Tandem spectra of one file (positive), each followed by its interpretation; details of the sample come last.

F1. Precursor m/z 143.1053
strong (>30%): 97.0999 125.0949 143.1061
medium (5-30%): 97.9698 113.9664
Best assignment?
Ion C8H15O2+, likely [M+H]+ of C8H14O2; structure open. (p = 0.98). RT 78 s.
Annotated peaks: m/z 143.1061 precursor; m/z 125.0949 C8H13O+ loss of H2O; m/z 97.0999 C7H13+ loss of CH2O2
Chance of each structure for C8H14O2 [M+H]+: gamma-Octanolactone, CCCCC1CCC(=O)O1 0.16; CCCC1CCCC(=O)O1 0.09; Octane-2,3-dione, CCCCCC(=O)C(C)=O 0.05; 2,2,5,5-tetramethyloxolan-3-one, CC1(C)CC(=O)C(C)(C)O1 0.04; something else 0.66

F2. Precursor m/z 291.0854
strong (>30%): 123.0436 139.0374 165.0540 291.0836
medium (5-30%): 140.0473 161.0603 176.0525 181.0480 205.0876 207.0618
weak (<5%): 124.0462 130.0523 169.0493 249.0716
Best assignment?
Level 3: C15H14O6 | [M+H]+ | epicatechin or isomer | Oc1cc(O)c2c(c1)OC(c1ccc(O)c(O)c1)C(O)C2 Could also be 3`,4,4`,5,7-Pentahydroxyflavan (Oc1cc(O)c2c(c1)OC(c1ccc(O)c(O)c1)CC2O). Compound class: Flavonoids. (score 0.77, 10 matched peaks). RT 114 s.
Annotated peaks: m/z 291.0836 precursor; m/z 181.0480 C9H9O4+; m/z 169.0493 C8H9O4+; m/z 165.0540 C9H9O3+; m/z 161.0603 C10H9O2+; m/z 139.0374 C7H7O3+; m/z 123.0436 C7H7O2+

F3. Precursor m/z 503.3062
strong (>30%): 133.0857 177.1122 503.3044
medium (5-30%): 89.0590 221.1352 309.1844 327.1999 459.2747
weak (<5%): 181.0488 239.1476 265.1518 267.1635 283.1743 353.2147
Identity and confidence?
C22H46O12, seen as [M+H]+; assigned to undecaethylene glycol, OCCOCCOCCOCCOCCOCCOCCOCCOCCOCCOCCO. Likely class: Organooxygen compounds. (p = 0.91). RT 164 s.
Annotated peaks: m/z 503.3044 precursor; m/z 353.2147 C16H33O8+; m/z 327.1999 C14H31O8+; m/z 283.1743 C12H27O7+; m/z 239.1476 C10H23O6+; m/z 181.0488 C9H9O4+; m/z 177.1122 C8H17O4+; m/z 133.0857 C6H13O3+; m/z 89.0590 C4H9O2+
Chance of each structure for C22H46O12 [M+H]+: undecaethylene glycol, OCCOCCOCCOCCOCCOCCOCCOCCOCCOCCOCCO 0.91; something else 0.09

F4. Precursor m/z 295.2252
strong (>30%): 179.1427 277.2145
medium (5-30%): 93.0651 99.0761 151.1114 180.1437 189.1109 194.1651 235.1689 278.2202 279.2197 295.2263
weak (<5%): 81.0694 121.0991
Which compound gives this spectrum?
Ion C18H31O3+, likely [M+H]+ of C18H30O3; structure open. (p = 0.90). RT 364 s.
Annotated peaks: m/z 295.2263 precursor; m/z 277.2145 C18H29O2+ loss of H2O; m/z 235.1689 C15H23O2+ loss of C3H8O; m/z 179.1427 C12H19O+; m/z 151.1114 C10H15O+; m/z 81.0694 C6H9+

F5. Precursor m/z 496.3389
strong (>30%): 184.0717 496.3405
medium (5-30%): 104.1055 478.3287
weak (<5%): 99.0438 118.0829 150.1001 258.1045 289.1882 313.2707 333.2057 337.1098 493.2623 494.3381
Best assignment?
Lipid: LPC 16:0 (C24H50NO7P, [M+H]+). The spectrum gives chain length, not branching or attachment site. RT 353 s.
Annotated peaks: m/z 478.3287 C24H49NO6P+ loss of H2O; m/z 313.2707 C19H37O3+; m/z 184.0717 C5H15NO4P+; m/z 104.1055 C5H14NO+; m/z 99.0438 C5H7O2+

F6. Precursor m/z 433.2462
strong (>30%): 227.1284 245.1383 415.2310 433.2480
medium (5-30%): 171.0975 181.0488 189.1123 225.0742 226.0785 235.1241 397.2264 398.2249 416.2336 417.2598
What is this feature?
Best ion formula, uncertain: C21H37O9+. RT 256 s.
Annotated peaks: m/z 415.2310 C21H35O8+ loss of H2O; m/z 245.1383 C12H21O5+; m/z 227.1284 C12H19O4+; m/z 225.0742 C11H13O5+; m/z 189.1123 C9H17O4+; m/z 181.0488 C9H9O4+

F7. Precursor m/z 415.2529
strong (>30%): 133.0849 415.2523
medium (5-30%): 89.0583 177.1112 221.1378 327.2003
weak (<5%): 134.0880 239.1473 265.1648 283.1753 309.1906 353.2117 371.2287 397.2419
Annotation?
[M+H]+ of Nonaethylene glycol (C18H38O10); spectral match. OCCOCCOCCOCCOCCOCCOCCOCCOCCO. (Organic oxygen compounds > Organooxygen compounds). RT 155 s.
Annotated peaks: m/z 415.2523 precursor; m/z 397.2419 C18H37O9+ loss of H2O; m/z 371.2287 C16H35O9+ loss of C2H4O; m/z 327.2003 C14H31O8+ loss of C4H8O2; m/z 309.1906 C14H29O7+; m/z 283.1753 C12H27O7+; m/z 265.1648 C12H25O6+; m/z 239.1473 C10H23O6+; m/z 221.1378 C10H21O5+; m/z 177.1112 C8H17O4+; m/z 133.0849 C6H13O3+; m/z 89.0583 C4H9O2+

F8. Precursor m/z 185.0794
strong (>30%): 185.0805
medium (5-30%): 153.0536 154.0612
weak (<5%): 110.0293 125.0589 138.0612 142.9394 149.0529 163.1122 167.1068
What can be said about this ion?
Composition C9H13O4+; not identified further. Likely class: Phenols. Possibly formed in the source. (p = 1.00). RT 135 s.
Annotated peaks: m/z 185.0805 precursor; m/z 153.0536 C8H9O3+ loss of CH4O; m/z 125.0589 C7H9O2+ loss of C2H4O2

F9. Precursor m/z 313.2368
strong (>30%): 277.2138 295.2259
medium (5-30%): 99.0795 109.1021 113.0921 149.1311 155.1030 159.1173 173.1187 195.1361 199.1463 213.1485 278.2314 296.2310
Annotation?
Composition C18H33O4+; not identified further. (p = 0.97). RT 250 s.
Annotated peaks: m/z 295.2259 C18H31O3+ loss of H2O; m/z 277.2138 C18H29O2+ loss of 2 H2O; m/z 213.1485 C12H21O3+; m/z 199.1463 C15H19+; m/z 195.1361 C12H19O2+; m/z 159.1173 C12H15+; m/z 149.1311 C11H17+; m/z 109.1021 C8H13+; m/z 99.0795 C6H11O+

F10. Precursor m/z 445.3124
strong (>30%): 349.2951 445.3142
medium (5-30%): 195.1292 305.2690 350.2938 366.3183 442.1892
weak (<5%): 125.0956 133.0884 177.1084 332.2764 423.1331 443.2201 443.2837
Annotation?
Unassigned. RT 338 s.

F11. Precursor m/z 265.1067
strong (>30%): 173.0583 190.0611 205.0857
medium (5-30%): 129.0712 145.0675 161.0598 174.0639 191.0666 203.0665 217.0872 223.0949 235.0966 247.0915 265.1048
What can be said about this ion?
Composition C14H17O5+; not identified further. (p = 1.00). RT 218 s.
Annotated peaks: m/z 265.1048 precursor; m/z 235.0966 C13H15O4+ loss of CH2O; m/z 223.0949 C12H15O4+ loss of C2H2O; m/z 217.0872 C13H13O3+ loss of CH4O2; m/z 205.0857 C12H13O3+ loss of C2H4O2; m/z 173.0583 C11H9O2+ loss of C3H8O3; m/z 161.0598 C10H9O2+

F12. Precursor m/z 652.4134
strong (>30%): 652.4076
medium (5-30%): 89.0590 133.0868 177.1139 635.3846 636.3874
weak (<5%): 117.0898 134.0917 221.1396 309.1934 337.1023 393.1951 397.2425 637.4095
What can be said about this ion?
Composition C28H62NO15+; not identified further. Likely class: Organooxygen compounds. (p = 0.98). RT 181 s.
Annotated peaks: m/z 652.4076 precursor; m/z 635.3846 C28H59O15+ loss of NH3; m/z 221.1396 C10H21O5+; m/z 133.0868 C6H13O3+; m/z 117.0898 C6H13O2+; m/z 89.0590 C4H9O2+

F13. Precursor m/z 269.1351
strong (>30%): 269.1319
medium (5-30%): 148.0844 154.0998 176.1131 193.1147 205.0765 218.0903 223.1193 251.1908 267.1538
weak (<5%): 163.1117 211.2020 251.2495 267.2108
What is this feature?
No annotation. RT 292 s.

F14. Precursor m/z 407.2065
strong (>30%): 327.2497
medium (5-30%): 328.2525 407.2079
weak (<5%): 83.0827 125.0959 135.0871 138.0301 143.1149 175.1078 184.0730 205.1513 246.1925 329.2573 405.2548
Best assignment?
Ion C17H36NaO7S+, likely [M+Na]+ of C17H36O7S; structure open. Likely class: Organic sulfuric acids and derivatives. (p = 0.94). RT 336 s.
Annotated peaks: m/z 407.2079 precursor; m/z 327.2497 C17H36NaO4+ loss of SO3
Chance of each structure for C17H36O7S [M+Na]+: 2-[2-(2-undecoxyethoxy)ethoxy]ethyl hydrogen sulfate, CCCCCCCCCCCOCCOCCOCCOS(=O)(=O)O 0.46; something else 0.54

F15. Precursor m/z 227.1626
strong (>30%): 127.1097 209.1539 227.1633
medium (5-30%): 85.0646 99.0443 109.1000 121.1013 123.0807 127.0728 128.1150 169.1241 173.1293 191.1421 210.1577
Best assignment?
Ion C13H23O3+, likely [M+H]+ of C13H22O3; structure open. (p = 0.95). RT 178 s.
Annotated peaks: m/z 227.1633 precursor; m/z 209.1539 C13H21O2+ loss of H2O; m/z 191.1421 C13H19O+ loss of 2 H2O; m/z 123.0807 C8H11O+; m/z 121.1013 C9H13+; m/z 109.1000 C8H13+; m/z 99.0443 C5H7O2+; m/z 85.0646 C5H9O+
Chance of each structure for C13H22O3 [M+H]+: 6,6-dimethyl-2,5,10-undecanetrione, CC(=O)CCCC(C)(C)C(=O)CCC(C)=O 0.24; something else 0.76

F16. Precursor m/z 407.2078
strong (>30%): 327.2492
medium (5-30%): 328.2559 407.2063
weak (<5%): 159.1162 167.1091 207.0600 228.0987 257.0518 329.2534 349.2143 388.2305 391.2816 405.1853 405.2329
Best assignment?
Ion C17H36NaO7S+, likely [M+Na]+ of C17H36O7S; structure open. Likely class: Organic sulfuric acids and derivatives. (p = 0.94). RT 335 s.
Annotated peaks: m/z 407.2063 precursor; m/z 327.2492 C17H36NaO4+ loss of SO3
Chance of each structure for C17H36O7S [M+Na]+: 2-[2-(2-undecoxyethoxy)ethoxy]ethyl hydrogen sulfate, CCCCCCCCCCCOCCOCCOCCOS(=O)(=O)O 0.46; something else 0.54

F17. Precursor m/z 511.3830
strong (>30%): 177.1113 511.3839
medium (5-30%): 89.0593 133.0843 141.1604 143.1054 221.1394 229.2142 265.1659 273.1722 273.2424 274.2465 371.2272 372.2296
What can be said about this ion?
Ion C26H55O9+, likely [M+H]+ of C26H54O9; structure open. Likely class: Organooxygen compounds. (p = 0.91). RT 347 s.
Annotated peaks: m/z 511.3839 precursor; m/z 371.2272 C16H35O9+; m/z 273.2424 C16H33O3+; m/z 265.1659 C12H25O6+; m/z 229.2142 C14H29O2+; m/z 221.1394 C10H21O5+; m/z 177.1113 C8H17O4+; m/z 143.1054 C8H15O2+; m/z 89.0593 C4H9O2+
Chance of each structure for C26H54O9 [M+H]+: CCCCCCCCCCOCCOCCOCCOCCOCCOCCOCCOCCO 0.26; something else 0.74

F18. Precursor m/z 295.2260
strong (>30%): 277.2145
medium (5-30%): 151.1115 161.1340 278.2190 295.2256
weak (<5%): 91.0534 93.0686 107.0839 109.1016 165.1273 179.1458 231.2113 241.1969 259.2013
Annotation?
Ion C18H31O3+, likely [M+H]+ of C18H30O3; structure open. (p = 0.95). RT 369 s.
Annotated peaks: m/z 295.2256 precursor; m/z 277.2145 C18H29O2+ loss of H2O; m/z 151.1115 C10H15O+; m/z 93.0686 C7H9+

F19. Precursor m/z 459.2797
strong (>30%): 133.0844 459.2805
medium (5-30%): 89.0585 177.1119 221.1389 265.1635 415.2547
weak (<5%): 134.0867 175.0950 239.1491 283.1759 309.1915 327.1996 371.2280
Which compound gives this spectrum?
decaethylene glycol, C20H42O11, [M+H]+, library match (level 2). SMILES OCCOCCOCCOCCOCCOCCOCCOCCOCCOCCO. (Organooxygen compounds). RT 161 s.
Annotated peaks: m/z 459.2805 precursor; m/z 415.2547 C18H39O10+ loss of C2H4O; m/z 371.2280 C16H35O9+ loss of C4H8O2; m/z 327.1996 C14H31O8+; m/z 309.1915 C14H29O7+; m/z 283.1759 C12H27O7+; m/z 265.1635 C12H25O6+; m/z 239.1491 C10H23O6+; m/z 221.1389 C10H21O5+; m/z 177.1119 C8H17O4+; m/z 175.0950 C8H15O4+; m/z 133.0844 C6H13O3+; m/z 89.0585 C4H9O2+

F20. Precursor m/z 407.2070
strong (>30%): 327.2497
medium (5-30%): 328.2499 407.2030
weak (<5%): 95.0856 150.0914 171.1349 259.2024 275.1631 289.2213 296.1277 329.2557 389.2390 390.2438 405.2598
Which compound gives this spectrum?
Ion C17H36NaO7S+, likely [M+Na]+ of C17H36O7S; structure open. Likely class: Organic sulfuric acids and derivatives. (p = 0.91). RT 332 s.
Annotated peaks: m/z 407.2030 precursor; m/z 327.2497 C17H36NaO4+ loss of SO3
Chance of each structure for C17H36O7S [M+Na]+: 2-[2-(2-undecoxyethoxy)ethoxy]ethyl hydrogen sulfate, CCCCCCCCCCCOCCOCCOCCOS(=O)(=O)O 0.46; something else 0.54

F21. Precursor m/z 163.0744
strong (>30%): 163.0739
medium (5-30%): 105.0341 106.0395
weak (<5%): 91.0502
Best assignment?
Composition C10H11O2+; not identified further. (p = 1.00). RT 243 s.
Annotated peaks: m/z 163.0739 precursor; m/z 105.0341 C7H5O+ loss of C3H6O
Chance of each structure: Allyl benzoate, C=CCOC(=O)c1ccccc1 as [M+H]+ 0.38; Benzoylacetone, CC(=O)CC(=O)c1ccccc1 as [M+H]+ 0.11; 3-hydroxypropyl benzoate, O=C(OCCCO)c1ccccc1 as [M+H-H2O]+ 0.06; something else 0.45

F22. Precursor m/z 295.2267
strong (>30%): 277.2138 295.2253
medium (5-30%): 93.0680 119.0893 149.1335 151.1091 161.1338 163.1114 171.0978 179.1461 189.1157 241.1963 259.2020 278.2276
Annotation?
Composition C18H31O3+; not identified further. (p = 1.00). RT 250 s.
Annotated peaks: m/z 277.2138 C18H29O2+ loss of H2O; m/z 241.1963 C18H25+ loss of 3 H2O; m/z 163.1114 C11H15O+; m/z 149.1335 C11H17+

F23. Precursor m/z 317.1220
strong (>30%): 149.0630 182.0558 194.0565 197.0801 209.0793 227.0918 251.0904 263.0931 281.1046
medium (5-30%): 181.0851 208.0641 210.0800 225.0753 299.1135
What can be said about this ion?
Composition C14H21O8+; not identified further. Possibly formed in the source. (p = 1.00). RT 133 s.
Annotated peaks: m/z 299.1135 C14H19O7+ loss of H2O; m/z 263.0931 C14H15O5+ loss of 3 H2O; m/z 251.0904 C13H15O5+ loss of CH6O3; m/z 227.0918 C11H15O5+ loss of C3H6O3; m/z 225.0753 C11H13O5+ loss of C3H8O3; m/z 209.0793 C11H13O4+; m/z 197.0801 C10H13O4+; m/z 181.0851 C10H13O3+

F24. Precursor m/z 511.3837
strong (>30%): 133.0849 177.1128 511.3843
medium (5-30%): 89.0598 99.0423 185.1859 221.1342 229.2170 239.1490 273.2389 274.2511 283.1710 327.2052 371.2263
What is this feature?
Ion C26H55O9+, likely [M+H]+ of C26H54O9; structure open. Likely class: Organooxygen compounds. (p = 0.92). RT 358 s.
Annotated peaks: m/z 511.3843 precursor; m/z 371.2263 C16H35O9+; m/z 239.1490 C10H23O6+; m/z 229.2170 C14H29O2+; m/z 177.1128 C8H17O4+; m/z 133.0849 C6H13O3+; m/z 89.0598 C4H9O2+
Chance of each structure for C26H54O9 [M+H]+: CCCCCCCCCCOCCOCCOCCOCCOCCOCCOCCOCCO 0.27; something else 0.73

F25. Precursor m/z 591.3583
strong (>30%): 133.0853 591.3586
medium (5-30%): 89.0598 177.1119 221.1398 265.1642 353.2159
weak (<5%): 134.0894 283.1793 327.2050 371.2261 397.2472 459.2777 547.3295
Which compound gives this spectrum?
Composition C26H55O14+; not identified further. Likely class: Organooxygen compounds. (p = 1.00). RT 177 s.
Annotated peaks: m/z 591.3586 precursor; m/z 547.3295 C24H51O13+ loss of C2H4O; m/z 459.2777 C20H43O11+; m/z 371.2261 C16H35O9+; m/z 353.2159 C16H33O8+; m/z 265.1642 C12H25O6+; m/z 221.1398 C10H21O5+; m/z 177.1119 C8H17O4+; m/z 133.0853 C6H13O3+; m/z 89.0598 C4H9O2+

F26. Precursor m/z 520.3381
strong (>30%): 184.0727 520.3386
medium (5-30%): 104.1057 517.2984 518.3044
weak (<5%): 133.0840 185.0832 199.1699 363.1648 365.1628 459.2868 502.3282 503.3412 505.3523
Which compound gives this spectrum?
LPC 18:2, C26H50NO7P, [M+H]+; lysophosphatidylcholine by its class-specific fragments. RT 341 s.
Annotated peaks: m/z 520.3386 precursor; m/z 502.3282 C26H49NO6P+ loss of H2O; m/z 184.0727 C5H15NO4P+; m/z 104.1057 C5H14NO+

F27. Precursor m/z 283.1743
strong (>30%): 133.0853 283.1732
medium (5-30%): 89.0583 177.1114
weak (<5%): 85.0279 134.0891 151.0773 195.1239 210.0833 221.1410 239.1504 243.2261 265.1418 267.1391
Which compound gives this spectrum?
Level 3: C12H26O7 | [M+H]+ | Hexaethylene glycol or isomer | OCCOCCOCCOCCOCCOCCO. (Organic oxygen compounds > Organooxygen compounds). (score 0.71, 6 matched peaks). RT 126 s.
Annotated peaks: m/z 283.1732 precursor; m/z 239.1504 C10H23O6+ loss of C2H4O; m/z 195.1239 C8H19O5+ loss of C4H8O2; m/z 177.1114 C8H17O4+; m/z 133.0853 C6H13O3+; m/z 89.0583 C4H9O2+

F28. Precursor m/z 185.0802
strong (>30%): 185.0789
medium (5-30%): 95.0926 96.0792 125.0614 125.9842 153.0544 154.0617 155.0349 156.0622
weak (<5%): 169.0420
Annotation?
Composition C9H13O4+; not identified further. Possibly formed in the source. (p = 1.00). RT 133 s.
Annotated peaks: m/z 185.0789 precursor; m/z 155.0349 C7H7O4+ loss of C2H6; m/z 153.0544 C8H9O3+ loss of CH4O

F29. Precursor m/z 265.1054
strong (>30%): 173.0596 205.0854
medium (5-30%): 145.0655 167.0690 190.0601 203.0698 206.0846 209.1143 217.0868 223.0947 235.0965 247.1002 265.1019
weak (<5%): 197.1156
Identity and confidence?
Composition C14H17O5+; not identified further. (p = 1.00). RT 184 s.
Annotated peaks: m/z 235.0965 C13H15O4+ loss of CH2O; m/z 223.0947 C12H15O4+ loss of C2H2O; m/z 217.0868 C13H13O3+ loss of CH4O2; m/z 205.0854 C12H13O3+ loss of C2H4O2; m/z 203.0698 C12H11O3+ loss of C2H6O2; m/z 173.0596 C11H9O2+ loss of C3H8O3; m/z 167.0690 C9H11O3+ loss of C5H6O2; m/z 145.0655 C10H9O+

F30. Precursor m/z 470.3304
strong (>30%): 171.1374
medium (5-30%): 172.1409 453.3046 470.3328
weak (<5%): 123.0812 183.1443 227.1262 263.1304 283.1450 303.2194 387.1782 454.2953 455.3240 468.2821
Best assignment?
Ion C22H48NO9+, likely [M+NH4]+ of C22H44O9; structure open. Likely class: Fatty Acyls. (p = 0.94). RT 299 s.
Annotated peaks: m/z 470.3328 precursor; m/z 453.3046 C22H45O9+ loss of NH3; m/z 171.1374 C10H19O2+
Chance of each structure for C22H44O9 [M+NH4]+: CCCCCCCC(=O)OCCOCCOCCOCCOCCOCCOCCO 0.49; CCCCC(CC)C(=O)OCCOCCOCCOCCOCCOCCOCCO 0.25; something else 0.26

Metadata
Organism: Homo sapiens
MS platform: maXis
Preparation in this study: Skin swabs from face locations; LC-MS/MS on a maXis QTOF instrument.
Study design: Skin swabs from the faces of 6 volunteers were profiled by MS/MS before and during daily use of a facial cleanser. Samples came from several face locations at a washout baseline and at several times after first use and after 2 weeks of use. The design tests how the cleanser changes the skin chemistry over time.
Treatment: Colgate facial cleanser
Time: day 1, 0 hours after first use
Material: facial skin swab
Study: Colgate facial cleanser longitudinal study Skin samples
Repository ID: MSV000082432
